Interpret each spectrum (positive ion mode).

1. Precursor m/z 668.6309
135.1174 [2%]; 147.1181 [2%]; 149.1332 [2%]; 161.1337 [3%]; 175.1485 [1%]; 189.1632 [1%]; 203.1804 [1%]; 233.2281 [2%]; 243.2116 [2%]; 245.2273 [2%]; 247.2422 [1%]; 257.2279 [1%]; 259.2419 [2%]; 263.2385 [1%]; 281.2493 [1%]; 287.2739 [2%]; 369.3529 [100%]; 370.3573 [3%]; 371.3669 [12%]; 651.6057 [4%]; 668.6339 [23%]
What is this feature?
Level 3: CE 18:1 | C45H78O2 | [M+NH4]+. RT 651 s.
Annotated peaks: 369.3529 = C27H45+; 371.3669 = C27H47+; 651.6057 = C45H79O2+; 668.6339 = C45H82NO2+ precursor

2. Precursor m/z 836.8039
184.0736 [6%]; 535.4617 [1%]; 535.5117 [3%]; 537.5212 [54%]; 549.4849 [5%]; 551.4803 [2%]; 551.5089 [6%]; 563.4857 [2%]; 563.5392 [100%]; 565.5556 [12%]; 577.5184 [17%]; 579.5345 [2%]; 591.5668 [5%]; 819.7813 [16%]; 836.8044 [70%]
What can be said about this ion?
Tentative composition C53H106NO5+. RT 658 s.
Annotated peaks: 563.5392 = C37H71O3+; 565.5556 = C37H73O3+; 819.7813 = C53H103O5+; 836.8044 = C53H106NO5+ precursor

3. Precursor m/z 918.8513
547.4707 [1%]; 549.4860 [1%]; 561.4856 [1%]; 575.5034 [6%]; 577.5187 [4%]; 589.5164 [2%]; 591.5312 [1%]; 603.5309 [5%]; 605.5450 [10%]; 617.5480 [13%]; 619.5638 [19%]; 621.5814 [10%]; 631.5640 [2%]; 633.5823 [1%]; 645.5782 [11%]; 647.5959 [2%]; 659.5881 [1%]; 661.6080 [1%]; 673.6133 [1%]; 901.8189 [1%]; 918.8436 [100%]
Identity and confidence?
Tentative: TG 55:2 (C58H108O6, [M+NH4]+). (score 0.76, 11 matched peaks). RT 658 s.
Annotated peaks: 619.5638 = C40H75O4+; 621.5814 = C40H77O4+; 631.5640 = C41H75O4+; 918.8436 = C58H112NO6+ precursor

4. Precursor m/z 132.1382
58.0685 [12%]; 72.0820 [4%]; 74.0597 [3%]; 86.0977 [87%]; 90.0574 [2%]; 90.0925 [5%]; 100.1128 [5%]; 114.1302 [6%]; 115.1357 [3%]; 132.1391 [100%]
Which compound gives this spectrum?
Likely formula C7H17NO ([M+H]+, ion C7H18NO+). Estimated probability 0.91. RT 666 s.
Annotated peaks: 72.0820 = C4H10N+; 86.0977 = C5H12N+; 90.0925 = C4H12NO+; 100.1128 = C6H14N+; 132.1391 = C7H18NO+ precursor

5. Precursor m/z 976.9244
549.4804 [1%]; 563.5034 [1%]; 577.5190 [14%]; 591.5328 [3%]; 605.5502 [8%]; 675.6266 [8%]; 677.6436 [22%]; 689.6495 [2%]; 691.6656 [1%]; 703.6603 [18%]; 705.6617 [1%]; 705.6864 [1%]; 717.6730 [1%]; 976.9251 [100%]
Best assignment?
triacylglycerol; TG 59:1; C62H118O6; [M+NH4]+. RT 701 s.
Annotated peaks: 563.5034 = C36H67O4+; 577.5190 = C37H69O4+; 591.5328 = C38H71O4+; 605.5502 = C39H73O4+; 675.6266 = C44H83O4+; 677.6436 = C44H85O4+; 689.6495 = C45H85O4+; 691.6656 = C45H87O4+; 703.6603 = C46H87O4+; 976.9251 = C62H122NO6+ precursor

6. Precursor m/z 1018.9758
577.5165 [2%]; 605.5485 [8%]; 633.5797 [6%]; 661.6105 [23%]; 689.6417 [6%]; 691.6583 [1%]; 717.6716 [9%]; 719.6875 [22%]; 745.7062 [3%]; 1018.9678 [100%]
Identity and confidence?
[M+NH4]+ of TG 62:1, C65H124O6 (rule-based lipid annotation). RT 730 s.
Annotated peaks: 605.5485 = C39H73O4+; 633.5797 = C41H77O4+; 689.6417 = C45H85O4+; 745.7062 = C49H93O4+; 1018.9678 = C65H128NO6+ precursor

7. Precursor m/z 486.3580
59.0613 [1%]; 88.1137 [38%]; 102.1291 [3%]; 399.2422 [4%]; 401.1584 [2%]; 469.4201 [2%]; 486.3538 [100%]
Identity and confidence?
Unknown. RT 794 s.

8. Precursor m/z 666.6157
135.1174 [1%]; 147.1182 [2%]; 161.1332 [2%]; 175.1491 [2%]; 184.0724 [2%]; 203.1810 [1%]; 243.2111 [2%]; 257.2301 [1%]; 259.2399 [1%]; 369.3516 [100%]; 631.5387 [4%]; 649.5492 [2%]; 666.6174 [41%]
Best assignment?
CE 18:2, C45H76O2, [M+NH4]+; cholesteryl ester by its class-specific fragments. RT 811 s.
Annotated peaks: 369.3516 = C27H45+; 666.6174 = C45H80NO2+ precursor

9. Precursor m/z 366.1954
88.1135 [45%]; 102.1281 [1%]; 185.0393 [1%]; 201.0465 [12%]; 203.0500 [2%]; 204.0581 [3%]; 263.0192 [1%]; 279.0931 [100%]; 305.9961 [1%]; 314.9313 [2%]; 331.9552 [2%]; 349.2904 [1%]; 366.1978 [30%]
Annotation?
Unassigned. RT 839 s.

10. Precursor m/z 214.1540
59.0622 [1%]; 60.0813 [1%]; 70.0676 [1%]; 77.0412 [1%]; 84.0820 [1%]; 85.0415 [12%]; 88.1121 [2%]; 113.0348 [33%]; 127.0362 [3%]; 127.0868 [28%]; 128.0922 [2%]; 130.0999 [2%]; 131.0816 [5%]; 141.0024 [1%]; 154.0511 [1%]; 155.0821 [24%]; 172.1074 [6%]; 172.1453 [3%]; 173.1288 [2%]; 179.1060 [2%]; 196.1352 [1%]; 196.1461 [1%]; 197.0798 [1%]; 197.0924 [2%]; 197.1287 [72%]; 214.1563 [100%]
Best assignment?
Tentative composition C10H20N3O2+. Estimated probability 0.74. RT 1096 s.
Annotated peaks: 113.0348 = C4H5N2O2+; 127.0868 = C6H11N2O+; 131.0816 = C5H11N2O2+; 155.0821 = C7H11N2O2+; 172.1453 = C8H18N3O+; 197.1287 = C10H17N2O2+; 214.1563 = C10H20N3O2+ precursor

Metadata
Organism or sample type: Rattus norvegicus
Study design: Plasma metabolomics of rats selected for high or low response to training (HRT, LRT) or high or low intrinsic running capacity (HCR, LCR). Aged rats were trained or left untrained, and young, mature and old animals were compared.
Sample metadata: material: plasma; method: RP LC-QTOF
Study: Metabolomics Workbench ST000759 - GNPS - Age and exercise effect on metabolomics in rats
MassIVE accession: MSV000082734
